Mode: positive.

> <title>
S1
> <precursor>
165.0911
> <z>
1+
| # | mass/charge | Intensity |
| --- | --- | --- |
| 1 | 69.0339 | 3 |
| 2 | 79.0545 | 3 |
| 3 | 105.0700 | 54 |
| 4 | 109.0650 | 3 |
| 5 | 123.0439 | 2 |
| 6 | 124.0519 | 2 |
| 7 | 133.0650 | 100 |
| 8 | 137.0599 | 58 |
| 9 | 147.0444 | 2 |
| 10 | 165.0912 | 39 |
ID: Ion formula C10H13O2+; adduct and structure open. Likely class: Phenols. May be an in-source fragment. Retention time: 4.0 min.
Peaks: 165.0912 precursor | 137.0599 C8H9O2+ (loss of C2H4) | 133.0650 C9H9O+ (loss of CH4O) | 105.0700 C8H9+ (loss of C2H4O2)

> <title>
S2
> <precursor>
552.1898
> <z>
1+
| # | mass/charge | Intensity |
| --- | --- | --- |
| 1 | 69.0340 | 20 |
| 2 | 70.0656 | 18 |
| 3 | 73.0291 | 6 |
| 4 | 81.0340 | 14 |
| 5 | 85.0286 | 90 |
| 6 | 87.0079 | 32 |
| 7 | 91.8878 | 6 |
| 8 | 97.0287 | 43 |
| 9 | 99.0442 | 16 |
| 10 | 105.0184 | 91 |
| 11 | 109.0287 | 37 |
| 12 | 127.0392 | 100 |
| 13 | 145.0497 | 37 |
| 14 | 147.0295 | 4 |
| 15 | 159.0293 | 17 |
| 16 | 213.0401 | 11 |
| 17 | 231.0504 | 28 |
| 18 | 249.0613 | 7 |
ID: Ion C22H34NO15+, likely [M+NH4]+ of C22H30O15; structure open. Retention time: 4.0 min.
Peaks: 249.0613 C9H13O8+ | 231.0504 C9H11O7+ | 213.0401 C9H9O6+ | 159.0293 C6H7O5+ | 147.0295 C5H7O5+ | 145.0497 C6H9O4+ | 127.0392 C6H7O3+ | 109.0287 C6H5O2+ | 105.0184 C3H5O4+ | 99.0442 C5H7O2+ | 97.0287 C5H5O2+ | 87.0079 C3H3O3+ | 85.0286 C4H5O2+ | 81.0340 C5H5O+ | 73.0291 C3H5O2+ | 69.0340 C4H5O+

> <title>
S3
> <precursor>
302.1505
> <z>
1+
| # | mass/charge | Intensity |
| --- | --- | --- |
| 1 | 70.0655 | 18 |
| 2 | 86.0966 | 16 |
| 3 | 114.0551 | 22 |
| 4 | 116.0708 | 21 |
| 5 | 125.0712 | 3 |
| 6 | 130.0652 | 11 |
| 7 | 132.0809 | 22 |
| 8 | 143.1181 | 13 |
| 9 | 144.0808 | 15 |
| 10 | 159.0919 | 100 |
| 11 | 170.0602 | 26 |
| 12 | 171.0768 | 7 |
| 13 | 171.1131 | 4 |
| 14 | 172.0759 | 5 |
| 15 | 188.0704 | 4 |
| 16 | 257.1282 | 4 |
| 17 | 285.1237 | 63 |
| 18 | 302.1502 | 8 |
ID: Formula C16H19N3O3, ion [M+H]+. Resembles trp-pro (NC(Cc1c[nH]c2ccccc12)C(=O)N1CCCC1C(=O)O) but not peak for peak; possibly an isomer. Class: Organic acids and derivatives > Carboxylic acids and derivatives. Retention time: 4.0 min.
Peaks: 302.1502 precursor | 285.1237 C16H17N2O3+ (loss of NH3) | 257.1282 C15H17N2O2+ (loss of CH3NO) | 170.0602 C11H8NO+ | 159.0919 C10H11N2+ | 144.0808 C10H10N+ | 132.0809 C9H10N+

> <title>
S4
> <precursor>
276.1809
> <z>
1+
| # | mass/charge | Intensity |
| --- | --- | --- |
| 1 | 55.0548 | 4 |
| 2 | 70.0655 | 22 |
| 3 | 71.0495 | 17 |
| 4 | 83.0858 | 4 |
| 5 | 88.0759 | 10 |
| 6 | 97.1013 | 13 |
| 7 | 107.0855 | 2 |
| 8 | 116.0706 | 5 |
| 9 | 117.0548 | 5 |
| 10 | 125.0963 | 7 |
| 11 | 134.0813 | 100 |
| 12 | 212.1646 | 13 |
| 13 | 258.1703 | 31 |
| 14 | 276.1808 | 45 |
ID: Ion C13H26NO5+, likely [M+H]+ of C13H25NO5; structure open. Retention time: 4.0 min.
Peaks: 276.1808 precursor | 258.1703 C13H24NO4+ (loss of H2O) | 212.1646 C12H22NO2+ (loss of CH2O2 + H2O) | 134.0813 C5H12NO3+ | 125.0963 C8H13O+ | 117.0548 C5H9O3+ | 116.0706 C5H10NO2+ | 97.1013 C7H13+ | 88.0759 C4H10NO+ | 71.0495 C4H7O+ | 70.0655 C4H8N+ | 55.0548 C4H7+

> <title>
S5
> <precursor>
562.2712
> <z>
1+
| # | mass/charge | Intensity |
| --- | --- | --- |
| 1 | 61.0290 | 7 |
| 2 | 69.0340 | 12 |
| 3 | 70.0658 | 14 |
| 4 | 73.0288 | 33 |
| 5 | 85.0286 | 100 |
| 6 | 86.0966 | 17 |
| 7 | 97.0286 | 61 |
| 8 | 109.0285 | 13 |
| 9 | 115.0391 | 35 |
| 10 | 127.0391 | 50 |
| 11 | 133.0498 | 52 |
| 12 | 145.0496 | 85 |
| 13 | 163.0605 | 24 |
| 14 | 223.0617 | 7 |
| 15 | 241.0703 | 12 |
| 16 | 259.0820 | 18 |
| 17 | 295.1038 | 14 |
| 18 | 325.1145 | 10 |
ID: Ion C22H44NO15+, likely [M+NH4]+ of C22H40O15; structure open. Retention time: 4.0 min.
Peaks: 325.1145 C12H21O10+ | 295.1038 C11H19O9+ | 259.0820 C11H15O7+ | 241.0703 C11H13O6+ | 163.0605 C6H11O5+ | 145.0496 C6H9O4+ | 133.0498 C5H9O4+ | 127.0391 C6H7O3+ | 115.0391 C5H7O3+ | 109.0285 C6H5O2+ | 97.0286 C5H5O2+ | 85.0286 C4H5O2+ | 73.0288 C3H5O2+ | 69.0340 C4H5O+ | 61.0290 C2H5O2+

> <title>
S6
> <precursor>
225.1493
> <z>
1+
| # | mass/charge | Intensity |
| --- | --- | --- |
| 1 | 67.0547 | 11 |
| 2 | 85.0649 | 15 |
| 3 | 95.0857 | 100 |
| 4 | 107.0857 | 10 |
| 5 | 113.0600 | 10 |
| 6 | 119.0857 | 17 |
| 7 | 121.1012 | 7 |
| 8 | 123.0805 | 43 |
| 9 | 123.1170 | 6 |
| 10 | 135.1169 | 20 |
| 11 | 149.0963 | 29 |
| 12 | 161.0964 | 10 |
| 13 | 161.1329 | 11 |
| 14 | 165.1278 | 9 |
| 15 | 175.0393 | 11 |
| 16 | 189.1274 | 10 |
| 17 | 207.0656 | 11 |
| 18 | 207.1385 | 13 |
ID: Ion C13H21O3+, likely [M+H]+ of C13H20O3; structure open. Retention time: 4.0 min.
Peaks: 207.1385 C13H19O2+ (loss of H2O) | 189.1274 C13H17O+ (loss of 2 H2O) | 165.1278 C11H17O+ (loss of C2H4O2) | 161.1329 C12H17+ (loss of CH2O2 + H2O) | 161.0964 C11H13O+ (loss of C2H8O2) | 149.0963 C10H13O+ (loss of C3H8O2) | 135.1169 C10H15+ (loss of C3H6O3) | 123.1170 C9H15+ | 123.0805 C8H11O+ | 121.1012 C9H13+ | 119.0857 C9H11+ | 113.0600 C6H9O2+ | 107.0857 C8H11+ | 95.0857 C7H11+ | 85.0649 C5H9O+ | 67.0547 C5H7+

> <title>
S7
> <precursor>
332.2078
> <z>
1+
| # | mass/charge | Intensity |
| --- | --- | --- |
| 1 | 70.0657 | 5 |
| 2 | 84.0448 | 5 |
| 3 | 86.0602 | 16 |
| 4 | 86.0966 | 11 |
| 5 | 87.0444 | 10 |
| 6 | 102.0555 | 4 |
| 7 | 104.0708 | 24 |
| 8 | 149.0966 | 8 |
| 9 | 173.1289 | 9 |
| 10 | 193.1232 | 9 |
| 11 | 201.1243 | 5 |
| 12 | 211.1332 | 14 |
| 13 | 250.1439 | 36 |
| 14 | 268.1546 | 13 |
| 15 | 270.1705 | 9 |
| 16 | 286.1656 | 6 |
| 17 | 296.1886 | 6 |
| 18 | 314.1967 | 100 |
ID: Ion C16H30NO6+, likely [M+H]+ of C16H29NO6; structure open. Retention time: 4.0 min.
Peaks: 314.1967 C16H28NO5+ (loss of H2O) | 286.1656 C14H24NO5+ (loss of C2H6O) | 270.1705 C14H24NO4+ (loss of C2H6O2) | 268.1546 C14H22NO4+ (loss of C2H8O2) | 250.1439 C14H20NO3+ (loss of C2H10O3) | 211.1332 C12H19O3+ | 149.0966 C10H13O+ | 104.0708 C4H10NO2+ | 102.0555 C4H8NO2+ | 87.0444 C4H7O2+ | 86.0966 C5H12N+ | 86.0602 C4H8NO+ | 84.0448 C4H6NO+ | 70.0657 C4H8N+

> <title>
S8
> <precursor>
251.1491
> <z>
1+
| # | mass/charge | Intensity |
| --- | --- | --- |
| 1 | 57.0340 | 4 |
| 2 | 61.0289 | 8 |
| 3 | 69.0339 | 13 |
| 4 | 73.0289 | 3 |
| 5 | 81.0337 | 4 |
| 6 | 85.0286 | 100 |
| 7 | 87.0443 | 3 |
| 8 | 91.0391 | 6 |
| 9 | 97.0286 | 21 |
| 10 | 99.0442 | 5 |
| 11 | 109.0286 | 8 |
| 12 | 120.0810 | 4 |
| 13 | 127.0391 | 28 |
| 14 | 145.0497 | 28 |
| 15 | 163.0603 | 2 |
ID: Ion C11H23O6+, likely [M+H]+ of C11H22O6; structure open. Retention time: 4.0 min.
Peaks: 127.0391 C6H7O3+ | 109.0286 C6H5O2+ | 99.0442 C5H7O2+ | 97.0286 C5H5O2+ | 91.0391 C3H7O3+ | 85.0286 C4H5O2+ | 69.0339 C4H5O+ | 61.0289 C2H5O2+

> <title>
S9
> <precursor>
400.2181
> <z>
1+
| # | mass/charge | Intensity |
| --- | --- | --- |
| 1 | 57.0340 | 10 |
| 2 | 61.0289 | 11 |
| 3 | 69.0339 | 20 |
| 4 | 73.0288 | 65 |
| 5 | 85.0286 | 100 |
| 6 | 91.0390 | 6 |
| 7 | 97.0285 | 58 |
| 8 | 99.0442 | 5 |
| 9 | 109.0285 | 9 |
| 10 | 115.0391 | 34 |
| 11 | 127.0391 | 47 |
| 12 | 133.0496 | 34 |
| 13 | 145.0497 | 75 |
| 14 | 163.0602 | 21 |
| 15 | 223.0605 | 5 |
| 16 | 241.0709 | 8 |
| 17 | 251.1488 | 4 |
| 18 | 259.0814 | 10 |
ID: Ion C16H34NO10+, likely [M+NH4]+ of C16H30O10; structure open. Likely class: Fatty Acyls. Retention time: 4.1 min.
Chance of each structure for C16H30O10 [M+NH4]+: 0.10 CC(C)CCOC1OC(COC2OCC(O)C(O)C2O)C(O)C(O)C1O | 0.08 CCCCCOC1OC(COC2OCC(O)C(O)C2O)C(O)C(O)C1O (in silico) | 0.82 something else
Peaks: 251.1488 C11H23O6+ | 163.0602 C6H11O5+ | 145.0497 C6H9O4+ | 133.0496 C5H9O4+ | 127.0391 C6H7O3+ | 115.0391 C5H7O3+ | 109.0285 C6H5O2+ | 99.0442 C5H7O2+ | 97.0285 C5H5O2+ | 91.0390 C3H7O3+ | 85.0286 C4H5O2+ | 73.0288 C3H5O2+ | 69.0339 C4H5O+ | 61.0289 C2H5O2+ | 57.0340 C3H5O+

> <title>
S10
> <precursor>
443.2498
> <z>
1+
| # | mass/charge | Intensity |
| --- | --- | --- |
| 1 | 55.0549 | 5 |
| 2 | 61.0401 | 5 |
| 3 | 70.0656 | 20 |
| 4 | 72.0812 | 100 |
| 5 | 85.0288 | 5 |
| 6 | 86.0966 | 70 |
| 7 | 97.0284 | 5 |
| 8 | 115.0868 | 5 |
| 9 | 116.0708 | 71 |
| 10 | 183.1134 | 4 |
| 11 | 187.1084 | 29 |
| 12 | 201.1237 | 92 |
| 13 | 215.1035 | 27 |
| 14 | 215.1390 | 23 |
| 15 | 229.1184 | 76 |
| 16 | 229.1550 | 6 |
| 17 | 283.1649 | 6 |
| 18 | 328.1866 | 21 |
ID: Ion C20H35N4O7+, likely [M+H]+ of C20H34N4O7; structure open. Retention time: 4.1 min.
Peaks: 328.1866 C15H26N3O5+ | 283.1649 C14H23N2O4+ | 229.1550 C11H21N2O3+ | 229.1184 C10H17N2O4+ | 215.1390 C10H19N2O3+ | 215.1035 C9H15N2O4+ | 201.1237 C9H17N2O3+ | 187.1084 C8H15N2O3+ | 183.1134 C9H15N2O2+ | 116.0708 C5H10NO2+ | 115.0868 C5H11N2O+ | 97.0284 C5H5O2+ | 86.0966 C5H12N+ | 85.0288 C4H5O2+ | 72.0812 C4H10N+ | 70.0656 C4H8N+ | 55.0549 C4H7+

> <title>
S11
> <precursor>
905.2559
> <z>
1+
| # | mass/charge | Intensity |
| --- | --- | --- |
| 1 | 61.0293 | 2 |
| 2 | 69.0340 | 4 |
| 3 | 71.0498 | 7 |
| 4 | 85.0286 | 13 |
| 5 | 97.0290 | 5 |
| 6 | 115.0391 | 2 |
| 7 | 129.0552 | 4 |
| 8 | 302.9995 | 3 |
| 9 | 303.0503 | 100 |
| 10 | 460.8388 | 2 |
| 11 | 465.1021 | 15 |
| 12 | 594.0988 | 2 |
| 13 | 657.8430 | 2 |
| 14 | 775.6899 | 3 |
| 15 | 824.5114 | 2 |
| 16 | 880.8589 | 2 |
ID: Ion formula C38H49O25+; adduct and structure open. Likely class: Flavonoids. Retention time: 4.1 min.
Peaks: 465.1021 C21H21O12+ | 303.0503 C15H11O7+ | 97.0290 C5H5O2+ | 85.0286 C4H5O2+ | 71.0498 C4H7O+ | 69.0340 C4H5O+

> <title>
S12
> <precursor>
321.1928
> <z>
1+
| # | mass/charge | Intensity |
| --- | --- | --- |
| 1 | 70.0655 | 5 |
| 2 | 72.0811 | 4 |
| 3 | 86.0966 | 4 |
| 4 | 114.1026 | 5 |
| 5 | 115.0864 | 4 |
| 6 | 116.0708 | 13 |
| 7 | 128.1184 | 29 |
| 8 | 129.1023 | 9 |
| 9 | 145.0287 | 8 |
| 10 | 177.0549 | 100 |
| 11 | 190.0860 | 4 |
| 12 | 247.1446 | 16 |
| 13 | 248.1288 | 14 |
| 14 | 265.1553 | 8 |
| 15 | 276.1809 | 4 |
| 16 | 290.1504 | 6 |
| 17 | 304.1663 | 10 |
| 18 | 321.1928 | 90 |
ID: Ion C16H25N4O3+, likely [M+H]+ of C16H24N4O3; structure open. Likely class: Cinnamic acids and derivatives. Retention time: 4.1 min.
Chance of each structure for C16H24N4O3 [M+H]+: 0.20 CN=C(N)NCCCCNC(=O)C=Cc1ccc(O)c(OC)c1 (in silico) | 0.80 something else
Peaks: 321.1928 precursor | 304.1663 C16H22N3O3+ (loss of NH3) | 290.1504 C15H20N3O3+ (loss of CH5N) | 265.1553 C14H21N2O3+ (loss of C2H4N2) | 248.1288 C14H18NO3+ (loss of C2H7N3) | 247.1446 C14H19N2O2+ (loss of C2H6N2O) | 177.0549 C10H9O3+ | 145.0287 C9H5O2+ | 129.1023 C6H13N2O+ | 128.1184 C6H14N3+ | 116.0708 C5H10NO2+ | 114.1026 C5H12N3+ | 86.0966 C5H12N+ | 70.0655 C4H8N+

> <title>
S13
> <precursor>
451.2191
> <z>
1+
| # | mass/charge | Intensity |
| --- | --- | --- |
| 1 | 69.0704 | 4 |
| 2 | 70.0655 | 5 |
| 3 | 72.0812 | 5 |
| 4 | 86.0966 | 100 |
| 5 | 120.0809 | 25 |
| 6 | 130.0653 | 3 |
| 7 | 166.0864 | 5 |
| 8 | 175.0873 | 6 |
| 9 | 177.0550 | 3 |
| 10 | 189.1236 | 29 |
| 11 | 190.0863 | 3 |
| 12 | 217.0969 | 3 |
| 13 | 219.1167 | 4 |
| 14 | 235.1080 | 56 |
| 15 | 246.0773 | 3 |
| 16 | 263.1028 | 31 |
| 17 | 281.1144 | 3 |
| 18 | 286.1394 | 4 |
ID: Ion C21H31N4O7+, likely [M+H]+ of C21H30N4O7; structure open. Likely class: Polypeptides. Retention time: 4.1 min.
Chance of each structure for C21H30N4O7 [M+H]+: 0.08 CC(C)CC(NC(=O)C(Cc1ccccc1)NC(=O)C(N)CC(=O)O)C(=O)NCC(=O)O (in silico) | 0.04 CCC(C)C(NC(=O)C(Cc1ccccc1)NC(=O)C(N)CC(=O)O)C(=O)NCC(=O)O (in silico) | 0.88 something else
Peaks: 263.1028 C13H15N2O4+ | 235.1080 C12H15N2O3+ | 219.1167 C17H15+ | 189.1236 C8H17N2O3+ | 175.0873 C10H11N2O+ | 166.0864 C9H12NO2+ | 120.0809 C8H10N+ | 86.0966 C5H12N+ | 72.0812 C4H10N+ | 70.0655 C4H8N+ | 69.0704 C5H9+

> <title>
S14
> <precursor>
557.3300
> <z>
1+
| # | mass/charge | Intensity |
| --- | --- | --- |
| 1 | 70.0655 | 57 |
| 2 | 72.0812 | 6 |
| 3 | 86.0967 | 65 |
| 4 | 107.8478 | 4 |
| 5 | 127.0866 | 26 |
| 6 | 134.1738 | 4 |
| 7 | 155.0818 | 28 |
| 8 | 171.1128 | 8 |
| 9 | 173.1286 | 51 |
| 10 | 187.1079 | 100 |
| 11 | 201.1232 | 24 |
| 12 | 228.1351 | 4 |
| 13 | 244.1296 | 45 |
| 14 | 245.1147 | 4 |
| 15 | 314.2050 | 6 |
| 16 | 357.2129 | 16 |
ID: Ion C25H45N6O8+, likely [M+H]+ of C25H44N6O8; structure open. Likely class: Polypeptides. Retention time: 4.1 min.
Peaks: 357.2129 C16H29N4O5+ | 314.2050 C10H28N5O6+ | 245.1147 C11H13N6O+ | 244.1296 C10H18N3O4+ | 201.1232 C9H17N2O3+ | 187.1079 C8H15N2O3+ | 173.1286 C8H17N2O2+ | 171.1128 C8H15N2O2+ | 155.0818 C7H11N2O2+ | 127.0866 C6H11N2O+ | 86.0967 C5H12N+ | 72.0812 C4H10N+ | 70.0655 C4H8N+

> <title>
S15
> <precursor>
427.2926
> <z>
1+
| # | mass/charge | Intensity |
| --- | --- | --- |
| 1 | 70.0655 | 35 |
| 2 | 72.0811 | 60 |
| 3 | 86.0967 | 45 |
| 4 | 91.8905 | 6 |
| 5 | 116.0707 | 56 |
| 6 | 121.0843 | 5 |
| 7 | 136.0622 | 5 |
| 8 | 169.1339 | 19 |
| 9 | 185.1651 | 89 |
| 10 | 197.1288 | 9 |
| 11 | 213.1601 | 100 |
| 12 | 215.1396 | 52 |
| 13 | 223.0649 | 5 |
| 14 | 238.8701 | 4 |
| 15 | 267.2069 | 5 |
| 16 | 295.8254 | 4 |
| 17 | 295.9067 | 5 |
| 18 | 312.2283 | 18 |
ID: Ion C21H39N4O5+, likely [M+H]+ of C21H38N4O5; structure open. Retention time: 4.1 min.
Chance of each structure for C21H38N4O5 [M+H]+: 0.05 CC(C)CC(N)C(=O)NC(C(=O)NC(C(=O)N1CCCC1C(=O)O)C(C)C)C(C)C (in silico) | 0.05 CCC(C)C(N)C(=O)NC(C(=O)NC(C(=O)N1CCCC1C(=O)O)C(C)C)C(C)C (in silico) | 0.90 something else
Peaks: 312.2283 C16H30N3O3+ | 267.2069 C15H27N2O2+ | 215.1396 C10H19N2O3+ | 213.1601 C11H21N2O2+ | 197.1288 C10H17N2O2+ | 185.1651 C10H21N2O+ | 169.1339 C9H17N2O+ | 116.0707 C5H10NO2+ | 86.0967 C5H12N+ | 72.0811 C4H10N+ | 70.0655 C4H8N+

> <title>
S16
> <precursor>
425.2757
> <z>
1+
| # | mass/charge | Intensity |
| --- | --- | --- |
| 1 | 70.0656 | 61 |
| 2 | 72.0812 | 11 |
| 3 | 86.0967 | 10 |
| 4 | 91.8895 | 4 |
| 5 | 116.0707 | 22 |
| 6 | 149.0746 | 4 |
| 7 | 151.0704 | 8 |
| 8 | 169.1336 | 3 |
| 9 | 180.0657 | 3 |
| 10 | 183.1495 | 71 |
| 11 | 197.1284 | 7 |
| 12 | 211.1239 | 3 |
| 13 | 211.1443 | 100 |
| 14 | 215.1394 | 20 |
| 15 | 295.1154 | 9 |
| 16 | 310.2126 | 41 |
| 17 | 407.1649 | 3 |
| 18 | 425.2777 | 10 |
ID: Ion C21H37N4O5+, likely [M+H]+ of C21H36N4O5; structure open. Retention time: 4.2 min.
Chance of each structure for C21H36N4O5 [M+H]+: 0.11 CC(C)CC(N)C(=O)N1CCCC1C(=O)NC(C(=O)N1CCCC1C(=O)O)C(C)C (in silico) | 0.03 CCC(C)C(N)C(=O)N1CCCC1C(=O)NC(C(=O)N1CCCC1C(=O)O)C(C)C (in silico) | 0.86 something else
Peaks: 425.2777 precursor | 310.2126 C16H28N3O3+ | 215.1394 C10H19N2O3+ | 211.1443 C11H19N2O2+ | 197.1284 C10H17N2O2+ | 183.1495 C10H19N2O+ | 116.0707 C5H10NO2+ | 86.0967 C5H12N+ | 72.0812 C4H10N+ | 70.0656 C4H8N+

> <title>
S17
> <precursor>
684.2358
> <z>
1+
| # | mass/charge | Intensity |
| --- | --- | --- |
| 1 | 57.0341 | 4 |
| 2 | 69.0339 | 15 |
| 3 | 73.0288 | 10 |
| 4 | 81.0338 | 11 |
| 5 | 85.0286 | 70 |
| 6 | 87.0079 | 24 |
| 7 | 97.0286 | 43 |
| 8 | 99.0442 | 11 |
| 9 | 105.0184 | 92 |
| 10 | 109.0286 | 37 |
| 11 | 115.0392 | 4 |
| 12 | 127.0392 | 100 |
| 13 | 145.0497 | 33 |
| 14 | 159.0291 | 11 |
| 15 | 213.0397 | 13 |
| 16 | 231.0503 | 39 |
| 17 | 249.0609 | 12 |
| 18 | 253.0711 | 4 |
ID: Ion formula C27H42NO19+; adduct and structure open. Retention time: 4.2 min.
Peaks: 253.0711 C12H13O6+ | 249.0609 C9H13O8+ | 231.0503 C9H11O7+ | 213.0397 C9H9O6+ | 159.0291 C6H7O5+ | 145.0497 C6H9O4+ | 127.0392 C6H7O3+ | 109.0286 C6H5O2+ | 105.0184 C3H5O4+ | 99.0442 C5H7O2+ | 97.0286 C5H5O2+ | 87.0079 C3H3O3+ | 85.0286 C4H5O2+ | 81.0338 C5H5O+ | 73.0288 C3H5O2+ | 69.0339 C4H5O+

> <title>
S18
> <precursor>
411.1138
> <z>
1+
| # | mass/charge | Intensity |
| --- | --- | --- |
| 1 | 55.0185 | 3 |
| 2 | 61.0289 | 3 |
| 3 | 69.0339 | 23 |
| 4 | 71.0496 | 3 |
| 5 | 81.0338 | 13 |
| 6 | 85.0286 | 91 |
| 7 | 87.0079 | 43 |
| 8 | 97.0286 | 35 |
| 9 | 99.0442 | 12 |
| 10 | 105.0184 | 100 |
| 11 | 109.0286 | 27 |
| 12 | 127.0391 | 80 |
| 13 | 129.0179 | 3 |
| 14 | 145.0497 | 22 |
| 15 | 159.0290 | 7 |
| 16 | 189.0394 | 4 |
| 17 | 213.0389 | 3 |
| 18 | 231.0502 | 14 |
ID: Best ion formula, uncertain: C15H23O13+. Retention time: 4.2 min.
Chance of each structure for C15H24O14 [M+H-H2O]+: 0.11 O=C(O)CC(=O)OCC1OC(OC2C(CO)OC(O)C(O)C2O)C(O)C(O)C1O (in silico) | 0.06 O=C(O)CC(=O)OCC1OC(OCC2OC(O)C(O)C(O)C2O)C(O)C(O)C1O (in silico) | 0.83 something else
Peaks: 231.0502 C9H11O7+ | 189.0394 C7H9O6+ | 159.0290 C6H7O5+ | 145.0497 C6H9O4+ | 127.0391 C6H7O3+ | 109.0286 C6H5O2+ | 105.0184 C3H5O4+ | 99.0442 C5H7O2+ | 97.0286 C5H5O2+ | 87.0079 C3H3O3+ | 85.0286 C4H5O2+ | 81.0338 C5H5O+ | 69.0339 C4H5O+

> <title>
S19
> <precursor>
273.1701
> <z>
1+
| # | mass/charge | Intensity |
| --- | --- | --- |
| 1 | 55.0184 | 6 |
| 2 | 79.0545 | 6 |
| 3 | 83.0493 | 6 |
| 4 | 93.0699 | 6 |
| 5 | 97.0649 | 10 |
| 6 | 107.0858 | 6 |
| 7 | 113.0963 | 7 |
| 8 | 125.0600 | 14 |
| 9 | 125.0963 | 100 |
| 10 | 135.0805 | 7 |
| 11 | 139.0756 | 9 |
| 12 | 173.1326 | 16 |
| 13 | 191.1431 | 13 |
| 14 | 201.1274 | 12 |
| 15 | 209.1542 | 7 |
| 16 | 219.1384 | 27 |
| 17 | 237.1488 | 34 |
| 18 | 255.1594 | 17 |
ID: Ion C14H25O5+, likely [M+H]+ of C14H24O5; structure open. Retention time: 4.2 min.
Peaks: 255.1594 C14H23O4+ (loss of H2O) | 237.1488 C14H21O3+ (loss of 2 H2O) | 219.1384 C14H19O2+ (loss of 3 H2O) | 209.1542 C13H21O2+ (loss of CH2O2 + H2O) | 201.1274 C14H17O+ (loss of H8O4) | 191.1431 C13H19O+ (loss of CH6O4) | 173.1326 C13H17+ | 139.0756 C8H11O2+ | 135.0805 C9H11O+ | 125.0963 C8H13O+ | 125.0600 C7H9O2+ | 113.0963 C7H13O+ | 107.0858 C8H11+ | 97.0649 C6H9O+ | 93.0699 C7H9+ | 83.0493 C5H7O+ | 79.0545 C6H7+ | 55.0184 C3H3O+

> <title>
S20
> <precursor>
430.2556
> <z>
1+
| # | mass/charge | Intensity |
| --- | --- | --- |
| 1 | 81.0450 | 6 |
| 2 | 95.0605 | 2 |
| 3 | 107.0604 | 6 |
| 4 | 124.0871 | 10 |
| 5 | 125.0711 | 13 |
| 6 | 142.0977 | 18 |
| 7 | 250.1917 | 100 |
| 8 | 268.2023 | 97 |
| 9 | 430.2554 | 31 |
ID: Ion C20H36N3O7+, likely [M+H]+ of C20H35N3O7; structure open. Likely class: Fatty Acyls. Retention time: 4.2 min.
Chance of each structure for C20H35N3O7 [M+H]+: 0.22 CCCCCCCC(=O)NC(COC1OC(CO)C(O)C(O)C1O)Cc1cnc[nH]1 (in silico) | 0.78 something else
Peaks: 430.2554 precursor | 268.2023 C14H26N3O2+ | 250.1917 C14H24N3O+ | 142.0977 C6H12N3O+ | 125.0711 C6H9N2O+ | 124.0871 C6H10N3+ | 107.0604 C6H7N2+ | 81.0450 C4H5N2+

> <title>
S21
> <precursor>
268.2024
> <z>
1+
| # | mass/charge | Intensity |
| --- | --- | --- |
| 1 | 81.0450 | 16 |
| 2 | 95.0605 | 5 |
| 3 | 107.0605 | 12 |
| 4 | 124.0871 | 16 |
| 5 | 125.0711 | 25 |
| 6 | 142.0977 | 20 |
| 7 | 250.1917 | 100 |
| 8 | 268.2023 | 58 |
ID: Ion formula C14H26N3O2+; adduct and structure open. Likely class: Fatty Acyls. Retention time: 4.2 min.
Peaks: 268.2023 precursor | 250.1917 C14H24N3O+ (loss of H2O) | 142.0977 C6H12N3O+ | 125.0711 C6H9N2O+ | 124.0871 C6H10N3+ | 107.0605 C6H7N2+ | 95.0605 C5H7N2+ | 81.0450 C4H5N2+

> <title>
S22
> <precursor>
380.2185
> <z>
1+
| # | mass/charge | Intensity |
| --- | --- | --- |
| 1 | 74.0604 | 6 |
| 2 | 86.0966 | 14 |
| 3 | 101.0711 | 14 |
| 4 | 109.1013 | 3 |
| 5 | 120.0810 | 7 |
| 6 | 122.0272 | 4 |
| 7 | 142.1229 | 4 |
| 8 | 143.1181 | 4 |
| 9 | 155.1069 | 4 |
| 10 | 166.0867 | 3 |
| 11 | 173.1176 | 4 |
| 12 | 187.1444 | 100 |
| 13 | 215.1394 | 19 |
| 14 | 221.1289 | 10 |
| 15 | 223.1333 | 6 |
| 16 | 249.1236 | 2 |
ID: Ion C19H30N3O5+, likely [M+H]+ of C19H29N3O5; structure open. Likely class: Polypeptides. Retention time: 4.2 min.
Chance of each structure for C19H29N3O5 [M+H]+: 0.44 Thr-Ile-Phe, CCC(C)C(NC(=O)C(N)C(C)O)C(=O)NC(Cc1ccccc1)C(=O)O | 0.07 Thr-Leu-Phe, CC(C)CC(NC(=O)C(N)C(C)O)C(=O)NC(Cc1ccccc1)C(=O)O | 0.49 something else
Peaks: 223.1333 C13H19O3+ | 221.1289 C12H17N2O2+ | 215.1394 C10H19N2O3+ | 187.1444 C9H19N2O2+ | 173.1176 C9H17O3+ | 155.1069 C9H15O2+ | 143.1181 C7H15N2O+ | 142.1229 C8H16NO+ | 120.0810 C8H10N+ | 101.0711 C4H9N2O+ | 86.0966 C5H12N+ | 74.0604 C3H8NO+

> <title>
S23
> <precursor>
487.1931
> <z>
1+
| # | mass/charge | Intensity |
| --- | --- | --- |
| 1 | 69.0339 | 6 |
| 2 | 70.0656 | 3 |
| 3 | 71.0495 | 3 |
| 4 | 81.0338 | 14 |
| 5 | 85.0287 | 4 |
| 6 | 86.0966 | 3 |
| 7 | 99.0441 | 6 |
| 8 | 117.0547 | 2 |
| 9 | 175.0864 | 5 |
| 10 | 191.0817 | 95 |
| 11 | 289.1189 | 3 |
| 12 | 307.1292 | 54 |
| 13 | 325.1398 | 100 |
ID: Ion formula C21H31N2O11+; adduct and structure open. Retention time: 4.2 min.
Peaks: 325.1398 C15H21N2O6+ | 307.1292 C15H19N2O5+ | 191.0817 C10H11N2O2+ | 175.0864 C10H11N2O+ | 99.0441 C5H7O2+ | 85.0287 C4H5O2+ | 81.0338 C5H5O+ | 69.0339 C4H5O+

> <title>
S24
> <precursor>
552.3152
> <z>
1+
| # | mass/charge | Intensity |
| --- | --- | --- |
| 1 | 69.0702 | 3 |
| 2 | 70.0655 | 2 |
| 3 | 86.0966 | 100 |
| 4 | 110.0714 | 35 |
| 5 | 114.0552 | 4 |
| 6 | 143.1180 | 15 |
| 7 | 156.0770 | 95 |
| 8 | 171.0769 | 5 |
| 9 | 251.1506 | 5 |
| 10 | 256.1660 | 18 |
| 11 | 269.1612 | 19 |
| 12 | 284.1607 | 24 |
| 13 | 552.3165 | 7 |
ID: Ion formula C25H42N7O7+; adduct and structure open. Likely class: Polypeptides. Retention time: 4.3 min.
Peaks: 552.3165 precursor | 284.1607 C13H22N3O4+ | 269.1612 C12H21N4O3+ | 256.1660 C12H22N3O3+ | 251.1506 C12H19N4O2+ | 171.0769 C7H11N2O3+ | 156.0770 C6H10N3O2+ | 143.1180 C7H15N2O+ | 110.0714 C5H8N3+ | 86.0966 C5H12N+

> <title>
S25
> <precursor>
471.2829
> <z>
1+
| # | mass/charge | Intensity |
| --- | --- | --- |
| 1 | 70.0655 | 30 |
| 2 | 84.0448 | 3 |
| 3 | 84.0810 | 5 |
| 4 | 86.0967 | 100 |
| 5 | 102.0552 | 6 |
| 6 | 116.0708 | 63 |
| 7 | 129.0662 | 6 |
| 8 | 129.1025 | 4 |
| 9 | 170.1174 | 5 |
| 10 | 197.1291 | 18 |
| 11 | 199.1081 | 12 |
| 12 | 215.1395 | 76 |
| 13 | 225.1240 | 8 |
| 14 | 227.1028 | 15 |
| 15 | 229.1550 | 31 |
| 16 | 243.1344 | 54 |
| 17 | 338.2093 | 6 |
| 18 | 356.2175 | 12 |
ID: Ion C22H39N4O7+, likely [M+H]+ of C22H38N4O7; structure open. Retention time: 4.3 min.
Peaks: 356.2175 C17H30N3O5+ | 243.1344 C11H19N2O4+ | 229.1550 C11H21N2O3+ | 227.1028 C10H15N2O4+ | 225.1240 C11H17N2O3+ | 215.1395 C10H19N2O3+ | 199.1081 C9H15N2O3+ | 197.1291 C10H17N2O2+ | 170.1174 C9H16NO2+ | 129.0662 C5H9N2O2+ | 116.0708 C5H10NO2+ | 102.0552 C4H8NO2+ | 86.0967 C5H12N+ | 84.0810 C5H10N+ | 70.0655 C4H8N+

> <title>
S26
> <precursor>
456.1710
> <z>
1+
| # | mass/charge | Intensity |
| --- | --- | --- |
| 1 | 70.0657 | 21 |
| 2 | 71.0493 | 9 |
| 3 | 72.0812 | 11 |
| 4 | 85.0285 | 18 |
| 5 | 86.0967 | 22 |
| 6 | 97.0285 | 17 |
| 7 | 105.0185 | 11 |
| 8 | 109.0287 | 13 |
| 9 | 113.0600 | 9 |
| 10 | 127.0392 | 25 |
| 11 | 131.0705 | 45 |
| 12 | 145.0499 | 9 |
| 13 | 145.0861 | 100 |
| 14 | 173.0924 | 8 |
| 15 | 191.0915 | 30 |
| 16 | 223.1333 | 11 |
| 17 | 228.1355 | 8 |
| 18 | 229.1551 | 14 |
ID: Ion formula C17H30NO13+; adduct and structure open. Retention time: 4.3 min.
Peaks: 223.1333 C13H19O3+ | 191.0915 C8H15O5+ | 145.0861 C7H13O3+ | 145.0499 C6H9O4+ | 131.0705 C6H11O3+ | 127.0392 C6H7O3+ | 113.0600 C6H9O2+ | 109.0287 C6H5O2+ | 105.0185 C3H5O4+ | 97.0285 C5H5O2+ | 85.0285 C4H5O2+ | 71.0493 C4H7O+

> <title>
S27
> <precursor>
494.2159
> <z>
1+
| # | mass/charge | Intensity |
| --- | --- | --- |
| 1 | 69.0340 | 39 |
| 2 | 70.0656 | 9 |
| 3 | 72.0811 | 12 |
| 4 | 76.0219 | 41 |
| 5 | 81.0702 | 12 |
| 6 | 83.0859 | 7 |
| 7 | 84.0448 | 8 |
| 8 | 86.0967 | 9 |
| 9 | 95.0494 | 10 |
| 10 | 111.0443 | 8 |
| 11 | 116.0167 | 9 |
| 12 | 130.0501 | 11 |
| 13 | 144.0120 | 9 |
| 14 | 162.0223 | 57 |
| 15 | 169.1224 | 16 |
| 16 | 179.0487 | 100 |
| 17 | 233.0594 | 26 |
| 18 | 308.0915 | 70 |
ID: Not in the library, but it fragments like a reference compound (CCCCCCCCCC(=O)NC(CCC(=O)NC(CS)C(=O)NCC(=O)O)C(=O)O) offset by +31.9898 = +O2. (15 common, 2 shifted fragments) Likely C20H35N3O9S, observed as [M+H]+. The formula is firmer than the structure. Retention time: 4.3 min.
Peaks: 308.0915 C10H18N3O6S+ | 169.1224 C10H17O2+ | 162.0223 C5H8NO3S+ | 144.0120 C5H6NO2S+ | 130.0501 C5H8NO3+ | 116.0167 C4H6NOS+ | 111.0443 C6H7O2+ | 84.0448 C4H6NO+ | 81.0702 C6H9+ | 76.0219 C2H6NS+

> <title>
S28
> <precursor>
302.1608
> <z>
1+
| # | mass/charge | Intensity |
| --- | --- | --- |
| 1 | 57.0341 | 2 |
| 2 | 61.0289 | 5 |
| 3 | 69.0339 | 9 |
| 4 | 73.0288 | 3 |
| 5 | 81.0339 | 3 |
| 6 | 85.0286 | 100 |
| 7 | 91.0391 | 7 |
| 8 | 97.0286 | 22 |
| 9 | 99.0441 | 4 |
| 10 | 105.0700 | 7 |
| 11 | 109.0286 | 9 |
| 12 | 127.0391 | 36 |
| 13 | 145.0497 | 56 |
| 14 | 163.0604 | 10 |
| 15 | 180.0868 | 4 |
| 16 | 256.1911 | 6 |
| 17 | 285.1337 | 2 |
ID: Putatively Phenylethyl 2-Glucoside (C14H20O6, [M+NH4]+): OCC1OC(OCCc2ccccc2)C(O)C(O)C1O No standard was run, so an isomer is possible. Class: Organooxygen compounds. Retention time: 4.4 min.
Peaks: 285.1337 C14H21O6+ (loss of NH3) | 180.0868 C6H14NO5+ | 163.0604 C6H11O5+ | 145.0497 C6H9O4+ | 127.0391 C6H7O3+ | 109.0286 C6H5O2+ | 105.0700 C8H9+ | 99.0441 C5H7O2+ | 97.0286 C5H5O2+ | 91.0391 C3H7O3+ | 85.0286 C4H5O2+ | 81.0339 C5H5O+ | 73.0288 C3H5O2+ | 69.0339 C4H5O+ | 61.0289 C2H5O2+ | 57.0341 C3H5O+

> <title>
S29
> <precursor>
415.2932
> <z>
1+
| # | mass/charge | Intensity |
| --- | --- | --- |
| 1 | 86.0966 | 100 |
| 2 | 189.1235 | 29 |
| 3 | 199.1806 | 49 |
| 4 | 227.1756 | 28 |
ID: Ion C20H39N4O5+, likely [M+H]+ of C20H38N4O5; structure open. Likely class: Polypeptides. Retention time: 4.4 min.
Peaks: 227.1756 C12H23N2O2+ | 199.1806 C11H23N2O+ | 189.1235 C8H17N2O3+ | 86.0966 C5H12N+

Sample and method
Acquired on: Q Exactive
Study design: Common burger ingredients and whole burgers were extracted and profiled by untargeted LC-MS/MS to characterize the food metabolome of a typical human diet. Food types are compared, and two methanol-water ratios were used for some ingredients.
Sample: material: Tomato; method: reverse phase C18, positive ESI, Q Exactive; extract: methanol-water 1:1
Title: Burger ingredients common human diet
